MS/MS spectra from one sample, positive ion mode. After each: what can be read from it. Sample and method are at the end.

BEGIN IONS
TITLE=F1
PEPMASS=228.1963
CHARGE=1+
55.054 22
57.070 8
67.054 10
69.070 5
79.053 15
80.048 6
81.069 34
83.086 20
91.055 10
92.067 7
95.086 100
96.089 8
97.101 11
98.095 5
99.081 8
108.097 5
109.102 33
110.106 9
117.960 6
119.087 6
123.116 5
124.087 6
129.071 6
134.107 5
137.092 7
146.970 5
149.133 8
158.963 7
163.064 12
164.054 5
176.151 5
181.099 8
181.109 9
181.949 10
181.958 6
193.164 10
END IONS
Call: Composition C13H26NO2+; not identified further. RT 8.2 min.
Peak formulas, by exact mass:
  55.054 = C4H7+
  57.070 = C4H9+
  67.054 = C5H7+
  69.070 = C5H9+
  79.053 = C6H7+
  81.069 = C6H9+
  83.086 = C6H11+
  91.055 = C7H7+
  95.086 = C7H11+
  97.101 = C7H13+
  99.081 = C6H11O+
  109.102 = C8H13+
  149.133 = C11H17+ (C2H9NO2 lost)

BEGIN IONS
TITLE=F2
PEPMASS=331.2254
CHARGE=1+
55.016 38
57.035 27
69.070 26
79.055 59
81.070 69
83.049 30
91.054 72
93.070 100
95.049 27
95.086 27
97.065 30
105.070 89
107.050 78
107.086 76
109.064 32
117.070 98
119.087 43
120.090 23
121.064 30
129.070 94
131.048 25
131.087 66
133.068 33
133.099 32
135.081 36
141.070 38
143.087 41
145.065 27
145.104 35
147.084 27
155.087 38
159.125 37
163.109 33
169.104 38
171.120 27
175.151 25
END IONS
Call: Composition C21H31O3+; not identified further. RT 8.4 min.
Peak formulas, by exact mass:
  69.070 = C5H9+
  79.055 = C6H7+
  81.070 = C6H9+
  83.049 = C5H7O+
  91.054 = C7H7+
  93.070 = C7H9+
  95.049 = C6H7O+
  95.086 = C7H11+
  97.065 = C6H9O+
  105.070 = C8H9+
  107.050 = C7H7O+
  107.086 = C8H11+
  109.064 = C7H9O+
  117.070 = C9H9+
  129.070 = C10H9+
  131.048 = C9H7O+
  135.081 = C9H11O+
  141.070 = C11H9+
  145.065 = C10H9O+

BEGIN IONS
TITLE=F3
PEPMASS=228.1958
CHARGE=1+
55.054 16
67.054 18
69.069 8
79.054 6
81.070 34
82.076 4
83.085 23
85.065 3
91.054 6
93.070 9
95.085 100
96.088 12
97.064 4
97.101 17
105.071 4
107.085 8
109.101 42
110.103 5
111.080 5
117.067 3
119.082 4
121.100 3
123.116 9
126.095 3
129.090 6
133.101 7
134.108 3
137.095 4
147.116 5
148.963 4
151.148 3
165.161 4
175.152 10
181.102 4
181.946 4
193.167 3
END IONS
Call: Composition C13H26NO2+; not identified further. RT 8.2 min.
Peak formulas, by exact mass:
  55.054 = C4H7+
  67.054 = C5H7+
  69.069 = C5H9+
  79.054 = C6H7+
  81.070 = C6H9+
  83.085 = C6H11+
  91.054 = C7H7+
  93.070 = C7H9+
  95.085 = C7H11+
  97.101 = C7H13+
  107.085 = C8H11+
  109.101 = C8H13+
  111.080 = C7H11O+
  123.116 = C9H15+
  133.101 = C10H13+ (C3H13NO2 lost)

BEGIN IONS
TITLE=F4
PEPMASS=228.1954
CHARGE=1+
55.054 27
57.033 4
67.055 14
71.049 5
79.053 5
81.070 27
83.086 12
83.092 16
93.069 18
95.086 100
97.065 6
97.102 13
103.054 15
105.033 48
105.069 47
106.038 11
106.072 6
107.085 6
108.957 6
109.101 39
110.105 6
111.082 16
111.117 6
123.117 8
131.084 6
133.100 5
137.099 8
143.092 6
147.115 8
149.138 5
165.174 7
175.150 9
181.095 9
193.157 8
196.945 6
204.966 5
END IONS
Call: Composition C13H26NO2+; not identified further. RT 8.3 min.
Peak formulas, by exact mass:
  55.054 = C4H7+
  57.033 = C3H5O+
  67.055 = C5H7+
  71.049 = C4H7O+
  81.070 = C6H9+
  83.086 = C6H11+
  93.069 = C7H9+
  95.086 = C7H11+
  97.065 = C6H9O+
  103.054 = C8H7+
  105.069 = C8H9+
  107.085 = C8H11+
  109.101 = C8H13+
  111.117 = C8H15+
  123.117 = C9H15+

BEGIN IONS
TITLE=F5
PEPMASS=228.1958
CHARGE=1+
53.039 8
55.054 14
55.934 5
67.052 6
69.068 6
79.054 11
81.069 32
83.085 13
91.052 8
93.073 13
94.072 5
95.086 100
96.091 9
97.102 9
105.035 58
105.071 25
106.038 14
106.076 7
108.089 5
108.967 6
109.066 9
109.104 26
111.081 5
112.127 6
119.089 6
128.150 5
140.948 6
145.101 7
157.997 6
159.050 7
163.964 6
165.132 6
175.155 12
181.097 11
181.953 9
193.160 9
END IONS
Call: Composition C13H26NO2+; not identified further. RT 8.4 min.
Peak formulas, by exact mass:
  53.039 = C4H5+
  55.054 = C4H7+
  79.054 = C6H7+
  81.069 = C6H9+
  83.085 = C6H11+
  95.086 = C7H11+
  97.102 = C7H13+
  109.066 = C7H9O+
  111.081 = C7H11O+

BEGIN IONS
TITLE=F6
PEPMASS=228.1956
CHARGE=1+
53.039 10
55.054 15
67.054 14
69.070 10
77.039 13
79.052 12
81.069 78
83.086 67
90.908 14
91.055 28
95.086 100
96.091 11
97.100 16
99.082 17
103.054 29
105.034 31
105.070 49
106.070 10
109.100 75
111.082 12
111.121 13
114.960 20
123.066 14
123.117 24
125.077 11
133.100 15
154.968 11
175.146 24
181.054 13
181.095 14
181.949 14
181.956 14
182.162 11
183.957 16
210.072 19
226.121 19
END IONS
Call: Composition C13H26NO2+; not identified further. RT 8.4 min.
Peak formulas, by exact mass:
  53.039 = C4H5+
  55.054 = C4H7+
  67.054 = C5H7+
  69.070 = C5H9+
  77.039 = C6H5+
  81.069 = C6H9+
  83.086 = C6H11+
  91.055 = C7H7+
  95.086 = C7H11+
  103.054 = C8H7+
  105.070 = C8H9+
  123.117 = C9H15+

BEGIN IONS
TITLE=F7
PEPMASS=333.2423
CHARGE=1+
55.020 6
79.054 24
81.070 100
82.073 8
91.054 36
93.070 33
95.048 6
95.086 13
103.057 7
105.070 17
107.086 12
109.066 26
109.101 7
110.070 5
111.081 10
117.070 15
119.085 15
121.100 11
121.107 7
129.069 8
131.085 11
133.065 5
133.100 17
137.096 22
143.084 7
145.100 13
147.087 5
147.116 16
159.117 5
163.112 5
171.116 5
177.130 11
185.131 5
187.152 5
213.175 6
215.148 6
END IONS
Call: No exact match. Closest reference: Androsterone, CC12CCC3C(CCC4CC(O)CCC43C)C1CCC2=O ([M+H]+ 291.2319), shifted by +42.0106 (+C2H2O). Formula C21H32O3, [M+H]+. The scaffold is a hypothesis. RT 8.1 min.
Peak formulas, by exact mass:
  79.054 = C6H7+
  81.070 = C6H9+
  91.054 = C7H7+
  93.070 = C7H9+
  95.048 = C6H7O+
  95.086 = C7H11+
  105.070 = C8H9+
  107.086 = C8H11+
  109.101 = C8H13+
  111.081 = C7H11O+
  117.070 = C9H9+
  119.085 = C9H11+
  121.100 = C9H13+
  129.069 = C10H9+
  131.085 = C10H11+
  133.065 = C9H9O+
  137.096 = C9H13O+
  145.100 = C11H13+
  159.117 = C12H15+
  163.112 = C11H15O+

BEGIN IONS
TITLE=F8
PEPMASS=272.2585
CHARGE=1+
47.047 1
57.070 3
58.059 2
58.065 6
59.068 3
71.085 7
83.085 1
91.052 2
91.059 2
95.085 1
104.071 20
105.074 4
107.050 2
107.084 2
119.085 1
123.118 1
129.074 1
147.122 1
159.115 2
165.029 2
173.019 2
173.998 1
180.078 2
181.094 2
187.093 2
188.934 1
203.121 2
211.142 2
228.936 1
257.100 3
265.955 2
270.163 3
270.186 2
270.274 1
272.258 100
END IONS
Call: Likely formula C16H33NO2 ([M+H]+, ion C16H34NO2+). Class: Carboxylic acids and derivatives. RT 8.6 min.
Ranked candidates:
  2-(Dodecyldimethylammonio)acetate, CCCCCCCCCCCC[N+](C)(C)CC(=O)[O-] as [M+H]+: 49%
  Dodecyl methacrylate, C=C(C)C(=O)OCCCCCCCCCCCC as [M+NH4]+: 3%
  not listed: 48%
Peak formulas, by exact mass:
  57.070 = C4H9+
  58.065 = C3H8N+
  71.085 = C5H11+
  83.085 = C6H11+
  95.085 = C7H11+
  104.071 = C4H10NO2+
  119.085 = C9H11+
  123.118 = C9H15+
  272.258 = precursor

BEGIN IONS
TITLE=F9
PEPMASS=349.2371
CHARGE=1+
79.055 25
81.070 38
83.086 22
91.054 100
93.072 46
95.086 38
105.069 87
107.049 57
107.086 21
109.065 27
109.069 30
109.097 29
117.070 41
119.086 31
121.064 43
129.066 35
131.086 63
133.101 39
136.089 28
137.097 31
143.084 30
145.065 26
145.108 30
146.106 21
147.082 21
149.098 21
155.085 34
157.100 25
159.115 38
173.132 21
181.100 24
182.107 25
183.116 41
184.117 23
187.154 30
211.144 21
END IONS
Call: Composition C21H33O4+; not identified further. RT 8.3 min.
Peak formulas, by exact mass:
  79.055 = C6H7+
  81.070 = C6H9+
  83.086 = C6H11+
  91.054 = C7H7+
  95.086 = C7H11+
  105.069 = C8H9+
  107.049 = C7H7O+
  107.086 = C8H11+
  109.065 = C7H9O+
  117.070 = C9H9+
  119.086 = C9H11+
  131.086 = C10H11+
  133.101 = C10H13+
  145.065 = C10H9O+
  155.085 = C12H11+
  157.100 = C12H13+
  173.132 = C13H17+
  181.100 = C14H13+
  183.116 = C14H15+

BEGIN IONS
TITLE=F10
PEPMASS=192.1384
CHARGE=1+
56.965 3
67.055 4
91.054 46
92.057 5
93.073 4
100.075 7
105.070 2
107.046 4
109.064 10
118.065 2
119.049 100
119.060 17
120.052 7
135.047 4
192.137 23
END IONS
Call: Composition C12H18NO+; not identified further. Class: Benzene and substituted derivatives. RT 8.0 min.
Peak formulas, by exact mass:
  91.054 = C7H7+
  100.075 = C5H10NO+ (C7H8 lost)
  109.064 = C7H9O+ (C5H9N lost)
  119.049 = C8H7O+ (C4H11N lost)
  192.137 = precursor

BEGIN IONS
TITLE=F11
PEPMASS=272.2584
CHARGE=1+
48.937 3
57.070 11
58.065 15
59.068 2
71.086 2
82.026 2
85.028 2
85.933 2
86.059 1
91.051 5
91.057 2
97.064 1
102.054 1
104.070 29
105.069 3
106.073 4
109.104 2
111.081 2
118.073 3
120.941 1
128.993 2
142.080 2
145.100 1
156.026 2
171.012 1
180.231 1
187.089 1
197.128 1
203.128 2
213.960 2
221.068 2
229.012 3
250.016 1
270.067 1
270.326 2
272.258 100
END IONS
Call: Composition C16H34NO2+; not identified further. Class: Carboxylic acids and derivatives. RT 8.6 min.
Ranked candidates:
  2-(Dodecyldimethylammonio)acetate, CCCCCCCCCCCC[N+](C)(C)CC(=O)[O-] as [M+H]+: 32%
  Dodecyl methacrylate, C=C(C)C(=O)OCCCCCCCCCCCC as [M+NH4]+: 5%
  dodecyl 2-(dimethylamino)acetate, CCCCCCCCCCCCOC(=O)CN(C)C as [M+H]+: 4%
  not listed: 59%
Peak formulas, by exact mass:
  57.070 = C4H9+
  58.065 = C3H8N+
  71.086 = C5H11+
  85.028 = C4H5O2+
  97.064 = C6H9O+
  102.054 = C4H8NO2+
  104.070 = C4H10NO2+
  105.069 = C8H9+
  111.081 = C7H11O+
  272.258 = precursor

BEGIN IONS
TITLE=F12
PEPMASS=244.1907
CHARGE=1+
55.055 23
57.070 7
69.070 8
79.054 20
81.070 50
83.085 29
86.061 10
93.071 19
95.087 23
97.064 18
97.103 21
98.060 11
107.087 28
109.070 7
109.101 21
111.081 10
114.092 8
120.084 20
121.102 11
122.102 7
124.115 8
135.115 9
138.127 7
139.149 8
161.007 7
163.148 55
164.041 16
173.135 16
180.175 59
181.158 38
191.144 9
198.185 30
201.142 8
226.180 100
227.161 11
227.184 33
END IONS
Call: Composition C13H26NO3+; not identified further. Class: Fatty Acyls. RT 7.8 min.
Peak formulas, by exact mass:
  55.055 = C4H7+
  57.070 = C4H9+
  69.070 = C5H9+
  79.054 = C6H7+
  81.070 = C6H9+
  83.085 = C6H11+
  93.071 = C7H9+
  97.064 = C6H9O+
  98.060 = C5H8NO+
  109.101 = C8H13+
  111.081 = C7H11O+
  114.092 = C6H12NO+
  138.127 = C9H16N+
  139.149 = C10H19+
  163.148 = C12H19+ (CH7NO3 lost)
  180.175 = C12H22N+ (CH2O2 + H2O lost)
  181.158 = C12H21O+ (CH5NO2 lost)
  191.144 = C13H19O+ (2 H2O + NH3 lost)
  198.185 = C12H24NO+ (CH2O2 lost)
  226.180 = C13H24NO2+ (H2O lost)

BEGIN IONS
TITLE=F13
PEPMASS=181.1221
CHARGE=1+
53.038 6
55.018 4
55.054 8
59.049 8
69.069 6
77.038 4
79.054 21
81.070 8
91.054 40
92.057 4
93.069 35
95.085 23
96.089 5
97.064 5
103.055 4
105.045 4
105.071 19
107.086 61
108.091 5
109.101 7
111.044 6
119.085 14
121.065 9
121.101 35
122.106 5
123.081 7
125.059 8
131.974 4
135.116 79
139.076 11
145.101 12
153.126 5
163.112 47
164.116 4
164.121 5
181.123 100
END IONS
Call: Level 2: Dihydroactinidiolide | C11H16O2 | [M+H]+ | CC1(C)CCCC2(C)OC(=O)C=C12 Isomers are not excluded. Belongs to Benzofurans. RT 8.0 min.
Peak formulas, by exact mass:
  53.038 = C4H5+
  55.018 = C3H3O+
  55.054 = C4H7+
  59.049 = C3H7O+
  77.038 = C6H5+
  79.054 = C6H7+
  81.070 = C6H9+
  91.054 = C7H7+ (C4H10O2 lost)
  93.069 = C7H9+ (C4H8O2 lost)
  95.085 = C7H11+ (C4H6O2 lost)
  97.064 = C6H9O+ (C5H8O lost)
  105.071 = C8H9+ (C3H8O2 lost)
  107.086 = C8H11+ (C3H6O2 lost)
  109.101 = C8H13+ (C3H4O2 lost)
  111.044 = C6H7O2+ (C5H10 lost)
  119.085 = C9H11+ (C2H6O2 lost)
  121.065 = C8H9O+ (C3H8O lost)
  121.101 = C9H13+ (C2H4O2 lost)
  123.081 = C8H11O+ (C3H6O lost)
  125.059 = C7H9O2+ (C4H8 lost)
  135.116 = C10H15+ (CH2O2 lost)
  139.076 = C8H11O2+ (C3H6 lost)
  145.101 = C11H13+ (2 H2O lost)
  163.112 = C11H15O+ (H2O lost)
  181.123 = precursor

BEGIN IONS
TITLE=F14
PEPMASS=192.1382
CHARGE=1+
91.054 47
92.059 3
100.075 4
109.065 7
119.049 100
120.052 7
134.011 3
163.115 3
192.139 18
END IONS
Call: Composition C12H18NO+; not identified further. Class: Benzene and substituted derivatives. RT 8.0 min.
Peak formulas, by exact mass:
  91.054 = C7H7+
  100.075 = C5H10NO+ (C7H8 lost)
  109.065 = C7H9O+ (C5H9N lost)
  119.049 = C8H7O+ (C4H11N lost)
  192.139 = precursor

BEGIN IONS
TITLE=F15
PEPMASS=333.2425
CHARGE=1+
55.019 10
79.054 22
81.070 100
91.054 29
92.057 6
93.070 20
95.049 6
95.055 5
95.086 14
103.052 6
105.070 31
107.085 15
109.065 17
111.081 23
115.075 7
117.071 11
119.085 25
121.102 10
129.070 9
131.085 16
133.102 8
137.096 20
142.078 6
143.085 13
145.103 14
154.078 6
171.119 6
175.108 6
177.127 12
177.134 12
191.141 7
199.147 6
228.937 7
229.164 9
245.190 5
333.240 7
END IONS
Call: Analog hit: Dihydrotestosterone | CC12CCC3C(CCC4CC(=O)CCC43C)C1CCC2O | [M+H]+ | delta +42.0106 | +C2H2O. Likely C21H32O3, observed as [M+H]+. The scaffold is a hypothesis. RT 8.1 min.
Peak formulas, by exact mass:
  79.054 = C6H7+
  81.070 = C6H9+
  91.054 = C7H7+
  93.070 = C7H9+
  95.049 = C6H7O+
  95.086 = C7H11+
  105.070 = C8H9+
  107.085 = C8H11+
  109.065 = C7H9O+
  111.081 = C7H11O+
  117.071 = C9H9+
  119.085 = C9H11+
  121.102 = C9H13+
  129.070 = C10H9+
  131.085 = C10H11+
  137.096 = C9H13O+
  143.085 = C11H11+
  177.127 = C12H17O+
  199.147 = C15H19+
  333.240 = precursor

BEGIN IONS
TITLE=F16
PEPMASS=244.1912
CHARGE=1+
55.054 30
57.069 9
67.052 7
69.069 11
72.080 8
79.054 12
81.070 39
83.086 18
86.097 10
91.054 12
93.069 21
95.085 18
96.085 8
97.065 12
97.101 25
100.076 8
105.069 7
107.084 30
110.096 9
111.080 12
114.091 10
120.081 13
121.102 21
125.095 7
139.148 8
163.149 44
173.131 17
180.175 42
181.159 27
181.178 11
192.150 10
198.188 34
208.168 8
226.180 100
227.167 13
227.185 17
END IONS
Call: Composition C13H26NO3+; not identified further. Class: Fatty Acyls. RT 7.8 min.
Peak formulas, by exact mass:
  55.054 = C4H7+
  57.069 = C4H9+
  69.069 = C5H9+
  72.080 = C4H10N+
  79.054 = C6H7+
  81.070 = C6H9+
  83.086 = C6H11+
  86.097 = C5H12N+
  91.054 = C7H7+
  93.069 = C7H9+
  95.085 = C7H11+
  97.065 = C6H9O+
  97.101 = C7H13+
  100.076 = C5H10NO+
  110.096 = C7H12N+
  111.080 = C7H11O+
  114.091 = C6H12NO+
  120.081 = C8H10N+
  121.102 = C9H13+
  125.095 = C8H13O+
  139.148 = C10H19+
  163.149 = C12H19+ (CH7NO3 lost)
  180.175 = C12H22N+ (CH2O2 + H2O lost)
  181.159 = C12H21O+ (CH5NO2 lost)
  226.180 = C13H24NO2+ (H2O lost)

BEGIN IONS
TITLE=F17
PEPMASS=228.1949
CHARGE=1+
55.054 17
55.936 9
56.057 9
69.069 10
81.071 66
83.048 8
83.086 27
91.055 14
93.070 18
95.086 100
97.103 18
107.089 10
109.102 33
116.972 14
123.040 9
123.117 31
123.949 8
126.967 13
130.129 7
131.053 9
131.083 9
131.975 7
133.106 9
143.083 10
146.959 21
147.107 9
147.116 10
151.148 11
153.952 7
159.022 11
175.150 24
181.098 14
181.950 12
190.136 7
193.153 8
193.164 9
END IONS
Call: Composition C13H26NO2+; not identified further. RT 8.2 min.
Peak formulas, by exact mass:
  55.054 = C4H7+
  69.069 = C5H9+
  81.071 = C6H9+
  83.086 = C6H11+
  91.055 = C7H7+
  93.070 = C7H9+
  95.086 = C7H11+
  109.102 = C8H13+
  123.117 = C9H15+
  147.116 = C11H15+ (C2H11NO2 lost)
  151.148 = C11H19+ (C2H7NO2 lost)

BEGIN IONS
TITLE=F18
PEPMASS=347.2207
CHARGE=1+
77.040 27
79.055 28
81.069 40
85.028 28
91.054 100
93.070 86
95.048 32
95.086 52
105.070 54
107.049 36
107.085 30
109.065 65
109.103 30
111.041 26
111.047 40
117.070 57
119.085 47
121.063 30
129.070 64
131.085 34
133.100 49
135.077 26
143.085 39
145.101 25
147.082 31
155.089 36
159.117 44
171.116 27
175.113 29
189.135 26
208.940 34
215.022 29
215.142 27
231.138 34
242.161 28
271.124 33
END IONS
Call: Composition C21H31O4+; not identified further. RT 7.4 min.
Peak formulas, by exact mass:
  79.055 = C6H7+
  85.028 = C4H5O2+
  91.054 = C7H7+
  93.070 = C7H9+
  95.086 = C7H11+
  105.070 = C8H9+
  107.049 = C7H7O+
  107.085 = C8H11+
  109.065 = C7H9O+
  117.070 = C9H9+
  119.085 = C9H11+
  129.070 = C10H9+
  131.085 = C10H11+
  143.085 = C11H11+
  145.101 = C11H13+
  159.117 = C12H15+
  171.116 = C13H15+
  175.113 = C12H15O+
  215.142 = C15H19O+
  231.138 = C15H19O2+

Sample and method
Sample origin: Dictyotales
Acquired on: UHPLC-ESI-MS qTof
Preparation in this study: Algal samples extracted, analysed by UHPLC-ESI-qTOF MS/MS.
Study design: Metabolomic profiles of a worldwide collection of brown algae of the order Dictyotales were acquired to link chemistry to phylogeny and environment. Runs are individual algal specimens plus methanol blanks.
Title: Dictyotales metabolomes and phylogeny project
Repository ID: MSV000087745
